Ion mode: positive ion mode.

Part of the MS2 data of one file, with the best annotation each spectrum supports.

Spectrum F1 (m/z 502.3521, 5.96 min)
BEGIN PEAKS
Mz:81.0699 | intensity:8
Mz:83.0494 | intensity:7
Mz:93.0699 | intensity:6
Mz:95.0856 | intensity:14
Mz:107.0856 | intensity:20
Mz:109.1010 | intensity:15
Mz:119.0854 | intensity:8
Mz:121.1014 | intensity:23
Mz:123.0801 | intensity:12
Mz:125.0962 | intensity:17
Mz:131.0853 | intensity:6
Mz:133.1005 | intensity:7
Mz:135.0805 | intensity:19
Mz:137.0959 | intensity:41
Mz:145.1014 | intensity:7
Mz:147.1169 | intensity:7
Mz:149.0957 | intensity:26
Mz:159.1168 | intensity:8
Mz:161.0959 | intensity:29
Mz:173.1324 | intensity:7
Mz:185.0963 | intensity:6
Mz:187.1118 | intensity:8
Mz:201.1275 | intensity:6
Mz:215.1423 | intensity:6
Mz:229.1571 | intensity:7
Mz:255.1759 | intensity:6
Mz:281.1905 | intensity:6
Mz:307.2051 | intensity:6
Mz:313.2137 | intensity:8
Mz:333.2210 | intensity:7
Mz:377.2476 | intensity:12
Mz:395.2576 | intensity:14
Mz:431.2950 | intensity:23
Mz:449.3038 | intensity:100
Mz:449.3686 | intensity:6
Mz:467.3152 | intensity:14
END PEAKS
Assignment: Ion C30H48NO5+, likely [M+NH4]+ of C30H44O5; structure open.
Peak formulas, by exact mass: 467.3152 C30H43O4+ loss of H2O + NH3 | 449.3038 C30H41O3+ loss of 2 H2O + NH3 | 431.2950 C30H39O2+ loss of H9NO3 | 281.1905 C20H25O+ | 215.1423 C15H19O+ | 201.1275 C14H17O+ | 187.1118 C13H15O+ | 185.0963 C13H13O+ | 173.1324 C13H17+ | 161.0959 C11H13O+ | 159.1168 C12H15+ | 149.0957 C10H13O+ | 147.1169 C11H15+ | 145.1014 C11H13+ | 137.0959 C9H13O+ | 135.0805 C9H11O+ | 133.1005 C10H13+ | 131.0853 C10H11+ | 125.0962 C8H13O+ | 123.0801 C8H11O+ | 121.1014 C9H13+ | 119.0854 C9H11+ | 109.1010 C8H13+ | 107.0856 C8H11+ | 95.0856 C7H11+ | 93.0699 C7H9+ | 83.0494 C5H7O+ | 81.0699 C6H9+

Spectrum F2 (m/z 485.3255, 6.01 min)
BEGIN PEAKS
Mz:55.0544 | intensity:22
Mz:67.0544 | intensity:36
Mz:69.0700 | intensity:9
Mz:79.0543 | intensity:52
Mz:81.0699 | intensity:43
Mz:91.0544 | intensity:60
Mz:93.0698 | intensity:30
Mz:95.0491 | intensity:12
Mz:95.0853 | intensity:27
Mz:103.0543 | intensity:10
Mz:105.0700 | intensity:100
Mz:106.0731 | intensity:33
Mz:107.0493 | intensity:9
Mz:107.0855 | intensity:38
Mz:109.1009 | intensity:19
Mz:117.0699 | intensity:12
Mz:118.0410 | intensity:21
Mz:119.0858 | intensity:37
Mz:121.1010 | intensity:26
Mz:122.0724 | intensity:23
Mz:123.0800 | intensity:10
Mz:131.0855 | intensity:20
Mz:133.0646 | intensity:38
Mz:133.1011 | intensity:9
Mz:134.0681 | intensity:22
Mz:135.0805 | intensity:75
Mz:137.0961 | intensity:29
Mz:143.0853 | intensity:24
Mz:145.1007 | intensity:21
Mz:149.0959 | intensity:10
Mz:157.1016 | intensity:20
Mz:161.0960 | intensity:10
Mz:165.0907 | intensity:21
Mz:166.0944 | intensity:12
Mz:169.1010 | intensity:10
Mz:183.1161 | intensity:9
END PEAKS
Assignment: Ion formula C30H45O5+; adduct and structure open. Class: Prenol lipids.
Peak formulas, by exact mass: 183.1161 C14H15+ | 169.1010 C13H13+ | 165.0907 C10H13O2+ | 161.0960 C11H13O+ | 157.1016 C12H13+ | 149.0959 C10H13O+ | 145.1007 C11H13+ | 143.0853 C11H11+ | 137.0961 C9H13O+ | 135.0805 C9H11O+ | 133.1011 C10H13+ | 133.0646 C9H9O+ | 131.0855 C10H11+ | 123.0800 C8H11O+ | 122.0724 C8H10O+• | 121.1010 C9H13+ | 119.0858 C9H11+ | 118.0410 C8H6O+• | 117.0699 C9H9+ | 109.1009 C8H13+ | 107.0855 C8H11+ | 107.0493 C7H7O+ | 105.0700 C8H9+ | 103.0543 C8H7+ | 95.0853 C7H11+ | 95.0491 C6H7O+ | 93.0698 C7H9+ | 91.0544 C7H7+ | 81.0699 C6H9+ | 79.0543 C6H7+ | 69.0700 C5H9+ | 67.0544 C5H7+ | 55.0544 C4H7+

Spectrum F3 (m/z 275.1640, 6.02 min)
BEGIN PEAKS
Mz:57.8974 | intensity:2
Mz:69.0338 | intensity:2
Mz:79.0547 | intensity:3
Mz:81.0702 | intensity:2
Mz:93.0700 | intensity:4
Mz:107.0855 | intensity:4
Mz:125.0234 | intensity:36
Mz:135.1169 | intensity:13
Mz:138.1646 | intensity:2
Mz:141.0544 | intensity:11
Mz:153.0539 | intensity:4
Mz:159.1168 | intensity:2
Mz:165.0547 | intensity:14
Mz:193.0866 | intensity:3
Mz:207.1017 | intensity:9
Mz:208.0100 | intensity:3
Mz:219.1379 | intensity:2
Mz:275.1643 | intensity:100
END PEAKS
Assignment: Ion formula C17H23O3+; adduct and structure open.
Candidates, with the chance of each: 0.43 Cc1c(O)cc(C2C(C)C=CC3CCCCC32)oc1=O as [M+H]+ | 0.07 CC=CC=CCCCCC=Cc1cc(O)c(C)c(=O)o1 as [M+H]+ | 0.05 CC=CC=CCCCCC=Cc1cc(OC)cc(=O)o1 as [M+H]+ (in silico) | 0.04 Sclerketide D, CC(=CC(C)C(C)O)CCC(O)Cc1cc(O)c(C)c(=O)o1 as [M+H-2H2O]+ | 0.41 other
Peak formulas, by exact mass: 275.1643 C17H23O3+ precursor | 219.1379 C14H19O2+ loss of C3H4O | 207.1017 C12H15O3+ loss of C5H8 | 193.0866 C11H13O3+ loss of C6H10 | 165.0547 C9H9O3+ | 159.1168 C12H15+ | 153.0539 C8H9O3+ | 141.0544 C7H9O3+ | 135.1169 C10H15+ | 125.0234 C6H5O3+ | 107.0855 C8H11+ | 93.0700 C7H9+ | 81.0702 C6H9+ | 79.0547 C6H7+ | 69.0338 C4H5O+

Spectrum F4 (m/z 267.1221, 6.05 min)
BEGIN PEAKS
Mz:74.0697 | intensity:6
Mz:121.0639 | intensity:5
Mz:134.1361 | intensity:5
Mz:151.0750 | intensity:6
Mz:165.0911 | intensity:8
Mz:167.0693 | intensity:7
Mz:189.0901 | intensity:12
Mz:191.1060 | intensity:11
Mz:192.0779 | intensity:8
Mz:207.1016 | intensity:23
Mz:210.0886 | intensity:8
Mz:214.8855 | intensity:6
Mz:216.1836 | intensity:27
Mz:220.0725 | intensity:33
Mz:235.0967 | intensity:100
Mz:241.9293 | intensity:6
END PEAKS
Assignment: Ion C14H19O5+, likely [M+H]+ of C14H18O5; structure open.
Peak formulas, by exact mass: 235.0967 C13H15O4+ loss of CH4O | 220.0725 C12H12O4+• | 207.1016 C12H15O3+ loss of C2H4O2 | 191.1060 C12H15O2+ loss of C2H4O3 | 189.0901 C12H13O2+ loss of C2H6O3 | 165.0911 C10H13O2+ | 151.0750 C9H11O2+ | 121.0639 C8H9O+

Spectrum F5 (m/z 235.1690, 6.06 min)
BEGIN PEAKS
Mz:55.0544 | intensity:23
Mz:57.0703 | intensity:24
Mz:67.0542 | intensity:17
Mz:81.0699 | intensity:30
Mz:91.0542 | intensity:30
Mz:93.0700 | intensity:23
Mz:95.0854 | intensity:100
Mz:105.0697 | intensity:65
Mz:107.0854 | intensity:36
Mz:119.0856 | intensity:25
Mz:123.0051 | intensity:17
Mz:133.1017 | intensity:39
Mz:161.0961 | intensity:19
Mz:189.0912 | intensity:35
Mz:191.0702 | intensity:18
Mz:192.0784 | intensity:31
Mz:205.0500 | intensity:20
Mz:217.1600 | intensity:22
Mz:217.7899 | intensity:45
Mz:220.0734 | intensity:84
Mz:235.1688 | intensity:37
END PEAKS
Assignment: Ion formula C15H23O2+; adduct and structure open.
Peak formulas, by exact mass: 235.1688 C15H23O2+ precursor | 161.0961 C11H13O+ loss of C4H10O | 133.1017 C10H13+ | 119.0856 C9H11+ | 107.0854 C8H11+ | 105.0697 C8H9+ | 95.0854 C7H11+ | 93.0700 C7H9+ | 91.0542 C7H7+ | 81.0699 C6H9+ | 67.0542 C5H7+ | 57.0703 C4H9+ | 55.0544 C4H7+
